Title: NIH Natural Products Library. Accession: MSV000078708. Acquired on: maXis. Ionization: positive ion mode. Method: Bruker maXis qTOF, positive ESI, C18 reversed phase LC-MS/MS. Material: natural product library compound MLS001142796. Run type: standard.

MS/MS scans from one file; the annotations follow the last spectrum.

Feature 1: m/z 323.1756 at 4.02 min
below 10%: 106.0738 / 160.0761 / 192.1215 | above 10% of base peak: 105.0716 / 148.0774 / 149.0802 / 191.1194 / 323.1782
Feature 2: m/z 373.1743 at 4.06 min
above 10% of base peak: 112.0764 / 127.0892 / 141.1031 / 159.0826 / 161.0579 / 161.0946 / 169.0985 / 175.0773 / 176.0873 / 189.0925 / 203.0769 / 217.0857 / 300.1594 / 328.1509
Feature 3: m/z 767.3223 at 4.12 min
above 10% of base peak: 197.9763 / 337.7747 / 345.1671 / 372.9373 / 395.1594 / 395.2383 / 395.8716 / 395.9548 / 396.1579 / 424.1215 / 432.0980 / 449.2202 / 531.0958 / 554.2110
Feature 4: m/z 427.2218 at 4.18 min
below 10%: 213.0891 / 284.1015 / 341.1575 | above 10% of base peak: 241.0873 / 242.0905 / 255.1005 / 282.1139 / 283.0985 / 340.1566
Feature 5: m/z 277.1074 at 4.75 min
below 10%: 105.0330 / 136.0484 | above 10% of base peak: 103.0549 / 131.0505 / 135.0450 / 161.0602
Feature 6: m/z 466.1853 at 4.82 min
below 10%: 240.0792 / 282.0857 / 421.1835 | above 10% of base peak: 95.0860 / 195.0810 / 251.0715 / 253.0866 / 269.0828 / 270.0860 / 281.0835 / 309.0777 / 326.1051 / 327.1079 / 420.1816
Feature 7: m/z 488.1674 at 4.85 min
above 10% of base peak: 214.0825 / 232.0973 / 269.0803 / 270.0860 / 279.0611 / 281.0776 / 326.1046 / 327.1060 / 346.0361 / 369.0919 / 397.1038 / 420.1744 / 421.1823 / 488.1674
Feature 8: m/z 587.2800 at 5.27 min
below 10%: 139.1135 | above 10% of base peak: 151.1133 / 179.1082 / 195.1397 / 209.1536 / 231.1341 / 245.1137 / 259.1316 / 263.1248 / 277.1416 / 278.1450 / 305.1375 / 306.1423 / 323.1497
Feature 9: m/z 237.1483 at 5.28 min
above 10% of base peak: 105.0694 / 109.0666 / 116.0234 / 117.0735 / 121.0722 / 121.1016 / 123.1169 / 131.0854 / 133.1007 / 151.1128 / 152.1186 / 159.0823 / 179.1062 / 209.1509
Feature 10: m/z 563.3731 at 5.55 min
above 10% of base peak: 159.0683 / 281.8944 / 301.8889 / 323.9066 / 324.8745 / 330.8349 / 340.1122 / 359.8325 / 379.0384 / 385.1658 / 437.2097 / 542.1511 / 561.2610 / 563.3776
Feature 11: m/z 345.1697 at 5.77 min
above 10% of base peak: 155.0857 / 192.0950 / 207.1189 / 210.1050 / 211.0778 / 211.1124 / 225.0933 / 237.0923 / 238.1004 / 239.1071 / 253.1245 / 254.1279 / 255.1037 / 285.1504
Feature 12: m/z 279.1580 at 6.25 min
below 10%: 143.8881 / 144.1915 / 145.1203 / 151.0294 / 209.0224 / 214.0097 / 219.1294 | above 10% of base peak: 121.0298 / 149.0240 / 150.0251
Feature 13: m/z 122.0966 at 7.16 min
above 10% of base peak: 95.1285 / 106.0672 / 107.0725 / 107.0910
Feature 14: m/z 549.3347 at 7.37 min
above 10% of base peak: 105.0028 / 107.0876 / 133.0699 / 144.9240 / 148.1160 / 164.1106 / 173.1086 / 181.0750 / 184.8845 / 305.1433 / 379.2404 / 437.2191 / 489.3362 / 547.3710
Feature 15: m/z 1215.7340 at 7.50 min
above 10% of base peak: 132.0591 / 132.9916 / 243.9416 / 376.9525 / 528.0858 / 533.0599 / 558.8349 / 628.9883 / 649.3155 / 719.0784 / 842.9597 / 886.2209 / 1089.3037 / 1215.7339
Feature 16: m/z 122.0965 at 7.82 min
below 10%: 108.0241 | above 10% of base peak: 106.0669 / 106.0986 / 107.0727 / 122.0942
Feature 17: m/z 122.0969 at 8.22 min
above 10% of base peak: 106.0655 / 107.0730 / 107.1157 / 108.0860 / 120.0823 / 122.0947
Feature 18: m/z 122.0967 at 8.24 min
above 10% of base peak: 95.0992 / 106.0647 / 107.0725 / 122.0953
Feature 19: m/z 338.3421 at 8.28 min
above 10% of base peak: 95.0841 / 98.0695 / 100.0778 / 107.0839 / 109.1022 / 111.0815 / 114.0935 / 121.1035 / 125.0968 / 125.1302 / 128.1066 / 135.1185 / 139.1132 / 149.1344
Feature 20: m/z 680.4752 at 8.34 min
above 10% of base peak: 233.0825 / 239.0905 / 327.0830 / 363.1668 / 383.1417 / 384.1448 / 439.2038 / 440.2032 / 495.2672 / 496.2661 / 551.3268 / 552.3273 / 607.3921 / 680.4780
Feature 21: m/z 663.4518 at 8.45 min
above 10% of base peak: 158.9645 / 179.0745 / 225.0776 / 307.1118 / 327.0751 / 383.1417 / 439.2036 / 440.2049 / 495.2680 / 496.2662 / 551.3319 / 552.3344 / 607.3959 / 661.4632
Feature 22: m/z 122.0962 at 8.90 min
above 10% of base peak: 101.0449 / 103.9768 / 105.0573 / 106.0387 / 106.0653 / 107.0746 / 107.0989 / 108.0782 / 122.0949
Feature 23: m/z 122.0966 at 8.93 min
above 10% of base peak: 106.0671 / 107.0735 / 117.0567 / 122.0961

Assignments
1 (323.1756): [M+H]+ of C20H22N2O2; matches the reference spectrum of c12cccc(=O)n1CC1CC2CN(C(=O)CCc2ccccc2)C1. Stereochemistry is not determined. (Lupin alkaloids).
Peak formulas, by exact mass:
  m/z 105.0716 C8H9+ (*CCc1ccccc1)
  m/z 148.0774 C9H10NO+
  m/z 160.0761 C10H10NO+
  m/z 191.1194 C11H15N2O+ (*N1CC2CC(C1)c1cccc(=O)n1C2)
  m/z 323.1782 precursor
2 (373.1743): C20H25N2O5+; most likely C20H24N2O5 as [M+H]+. No structure assigned. Likely class: Coumarins and derivatives.
Chance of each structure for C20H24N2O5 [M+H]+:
  CCc1cc(=O)oc2cc(C)cc(OCC(=O)N3CCC(C(N)=O)CC3)c12, p=0.09
  Cc1cc(OCC(=O)N2CCC(C(N)=O)CC2)c2c(C)c(C)c(=O)oc2c1, p=0.05
  not listed, p=0.86
Peak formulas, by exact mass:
  m/z 112.0764 C6H10NO+
  m/z 141.1031 C7H13N2O+
  m/z 159.0826 C11H11O+
  m/z 161.0579 C5H9N2O4+
  m/z 161.0946 C11H13O+
  m/z 169.0985 C8H13N2O2+
  m/z 175.0773 C11H11O2+
  m/z 189.0925 C12H13O2+
  m/z 217.0857 C13H13O3+
  m/z 300.1594 C18H22NO3+
3 (767.3223): C40H48N4NaO10+; most likely C20H24N2O5 as [2M+Na]+. No structure assigned. This ion alone may not settle the call.
4 (427.2218): C24H31N2O5+; most likely C24H30N2O5 as [M+H]+. No structure assigned. Likely class: Coumarins and derivatives.
Chance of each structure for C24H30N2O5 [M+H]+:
  Cc1oc2cc3oc(=O)c(CCC(=O)NCCCN4CCOCC4)c(C)c3cc2c1C, p=0.12
  Cc1coc2c(C)c3oc(=O)c(CCC(=O)NCCCN4CCOCC4)c(C)c3cc12, p=0.08
  not listed, p=0.80
Peak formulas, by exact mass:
  m/z 241.0873 C15H13O3+
  m/z 282.1139 C17H16NO3+
  m/z 283.0985 C17H15O4+
  m/z 340.1566 C20H22NO4+
5 (277.1074): 7,8-dihydromethysticin, C15H16O5, [M+H]+, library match (level 2). SMILES O(C)C1=CC(=O)OC(CCc2ccc3c(c2)OCO3)C1. Class: Phenylpropanoids and polyketides / Kavalactones.
Peak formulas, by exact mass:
  m/z 103.0549 C8H7+
  m/z 105.0330 C7H5O+
  m/z 131.0505 C9H7O+
  m/z 135.0450 C8H7O2+ methylenedioxybenzyl or methoxybenzoyl
  m/z 161.0602 C10H9O2+
6 (466.1853): C26H28NO7+; most likely C26H27NO7 as [M+H]+. No structure assigned.
Peak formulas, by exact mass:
  m/z 95.0860 C7H11+
  m/z 195.0810 C14H11O+
  m/z 251.0715 C16H11O3+
  m/z 253.0866 C16H13O3+
  m/z 269.0828 C16H13O4+
  m/z 281.0835 C17H13O4+
  m/z 309.0777 C18H13O5+
  m/z 326.1051 C18H16NO5+
  m/z 420.1816 C25H26NO5+
7 (488.1674): C26H27NNaO7+; most likely C26H27NO7 as [M+Na]+. No structure assigned. This ion alone may not settle the call.
Peak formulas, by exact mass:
  m/z 214.0825 C11H13NNaO2+
  m/z 279.0611 C15H12NaO4+
  m/z 281.0776 C15H14NaO4+
  m/z 327.1060 C22H15O3+
  m/z 346.0361 C17H9NNaO6+
  m/z 397.1038 C23H18NaO5+
  m/z 488.1674 precursor
8 (587.2800): The ion is C30H44NaO10+. Likely class: Prenol lipids.
Peak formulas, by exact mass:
  m/z 139.1135 C9H15O+
  m/z 151.1133 C10H15O+
  m/z 179.1082 C11H15O2+
  m/z 195.1397 C12H19O2+
  m/z 231.1341 C13H20NaO2+
  m/z 245.1137 C13H18NaO3+
  m/z 263.1248 C13H20NaO4+
9 (237.1483): The ion is C14H21O3+.
Chance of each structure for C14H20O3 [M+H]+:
  (3-hydroxy-1-adamantyl) 2-methylprop-2-enoate, C=C(C)C(=O)OC12CC3CC(CC(O)(C3)C1)C2, p=0.10
  not listed, p=0.90
Peak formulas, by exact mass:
  m/z 105.0694 C8H9+
  m/z 109.0666 C7H9O+
  m/z 121.1016 C9H13+
  m/z 123.1169 C9H15+
  m/z 131.0854 C10H11+
  m/z 133.1007 C10H13+
  m/z 151.1128 C10H15O+
  m/z 159.0823 C11H11O+
  m/z 179.1062 C11H15O2+
10 (563.3731): Unknown.
11 (345.1697): C20H25O5+; most likely C20H24O5 as [M+H]+. No structure assigned. Likely class: Benzopyrans.
Chance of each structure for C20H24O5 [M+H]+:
  Eriostoic acid, COc1c2c(c(CCC(=O)O)c3c1C=CC(C)(C)O3)OC(C)(C)C=C2, p=0.09
  Eriostemoic acid, COc1c2c(c3c(c1CCC(=O)O)OC(C)(C)C=C3)OC(C)(C)C=C2, p=0.07
  not listed, p=0.84
Peak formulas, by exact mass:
  m/z 155.0857 C12H11+
  m/z 207.1189 C16H15+
  m/z 211.0778 C14H11O2+
  m/z 211.1124 C15H15O+
  m/z 225.0933 C15H13O2+
  m/z 239.1071 C16H15O2+
  m/z 253.1245 C17H17O2+
  m/z 255.1037 C16H15O3+
  m/z 285.1504 C18H21O3+
12 (279.1580): C16H23O4+; most likely C16H22O4 as [M+H]+. No structure assigned. Likely class: Benzene and substituted derivatives.
Chance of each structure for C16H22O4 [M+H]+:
  Dibutyl phthalate, CCCCOC(=O)c1ccccc1C(=O)OCCCC, p=0.30
  Diisobutyl phthalate, CC(C)COC(=O)c1ccccc1C(=O)OCC(C)C, p=0.06
  Butyl isobutyl phthalate, CCCCOC(=O)c1ccccc1C(=O)OCC(C)C, p=0.04
  not listed, p=0.60
Peak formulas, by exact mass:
  m/z 121.0298 C7H5O2+
  m/z 149.0240 C8H5O3+
13 (122.0966): C8H12N+; most likely C8H11N as [M+H]+. No structure assigned.
Chance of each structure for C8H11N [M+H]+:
  N,N-Dimethylaniline, CN(C)c1ccccc1, p=0.33
  not listed, p=0.67
Peak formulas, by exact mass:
  m/z 106.0672 C7H8N+
14 (549.3347): No confident match or formula.
15 (1215.7340): No annotation.
16 (122.0965): C8H12N+; most likely C8H11N as [M+H]+. No structure assigned.
Chance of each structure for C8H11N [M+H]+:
  N,N-Dimethylaniline, CN(C)c1ccccc1, p=0.43
  3,5-Xylidine, Cc1cc(C)cc(N)c1, p=0.10
  2,4-Dimethylaniline, Cc1ccc(N)c(C)c1, p=0.08
  not listed, p=0.39
Peak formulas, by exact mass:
  m/z 106.0669 C7H8N+
17 (122.0969): C8H12N+; most likely C8H11N as [M+H]+. No structure assigned.
Chance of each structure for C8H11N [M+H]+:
  N,N-Dimethylaniline, CN(C)c1ccccc1, p=0.34
  2,4,6-Trimethylpyridine, Cc1cc(C)nc(C)c1, p=0.11
  not listed, p=0.55
Peak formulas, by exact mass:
  m/z 106.0655 C7H8N+
18 (122.0967): C8H12N+; most likely C8H11N as [M+H]+. No structure assigned.
Chance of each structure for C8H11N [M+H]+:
  N,N-Dimethylaniline, CN(C)c1ccccc1, p=0.49
  2,4,6-Trimethylpyridine, Cc1cc(C)nc(C)c1, p=0.12
  2-Ethyl-5-methylpyridine, CCc1ccc(C)cn1, p=0.03
  not listed, p=0.36
Peak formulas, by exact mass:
  m/z 106.0647 C7H8N+
  m/z 122.0953 precursor
19 (338.3421): The ion is C22H44NO+.
Peak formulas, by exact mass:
  m/z 95.0841 C7H11+
  m/z 100.0778 C5H10NO+
  m/z 109.1022 C8H13+
  m/z 111.0815 C7H11O+
  m/z 114.0935 C6H12NO+
  m/z 125.0968 C8H13O+
  m/z 128.1066 C7H14NO+
  m/z 135.1185 C10H15+
  m/z 139.1132 C9H15O+
  m/z 149.1344 C11H17+
20 (680.4752): The ion is C42H67NO4P+. Likely class: Organic phosphoric acids and derivatives.
Peak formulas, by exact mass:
  m/z 383.1417 C22H24O4P+
  m/z 439.2038 C26H32O4P+
  m/z 440.2032 C25H31NO4P+
  m/z 495.2672 C30H40O4P+
  m/z 496.2661 C29H39NO4P+
  m/z 551.3268 C34H48O4P+
  m/z 607.3921 C38H56O4P+
  m/z 680.4780 precursor
21 (663.4518): The ion is C42H64O4P+.
Chance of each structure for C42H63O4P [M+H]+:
  Tris(2,4-di-tert-butylphenyl)phosphate, CC(C)(C)c1ccc(OP(=O)(Oc2ccc(C(C)(C)C)cc2C(C)(C)C)Oc2ccc(C(C)(C)C)cc2C(C)(C)C)c(C(C)(C)C)c1, p=0.20
  not listed, p=0.80
Peak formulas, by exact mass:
  m/z 327.0751 C18H16O4P+
  m/z 383.1417 C22H24O4P+
  m/z 439.2036 C26H32O4P+
  m/z 495.2680 C30H40O4P+
  m/z 551.3319 C34H48O4P+
  m/z 607.3959 C38H56O4P+
22 (122.0962): C8H12N+; most likely C8H11N as [M+H]+. No structure assigned.
Chance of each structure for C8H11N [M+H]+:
  N,N-Dimethylaniline, CN(C)c1ccccc1, p=0.21
  5-Ethyl-2-methylpyridine, CCc1ccc(C)nc1, p=0.04
  not listed, p=0.75
Peak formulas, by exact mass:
  m/z 106.0653 C7H8N+
  m/z 122.0949 precursor
23 (122.0966): C8H12N+; most likely C8H11N as [M+H]+. No structure assigned.
Chance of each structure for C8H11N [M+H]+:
  N,N-Dimethylaniline, CN(C)c1ccccc1, p=0.49
  N,2-dimethylaniline, CNc1ccccc1C, p=0.04
  not listed, p=0.47
Peak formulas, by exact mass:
  m/z 106.0671 C7H8N+
  m/z 122.0961 precursor
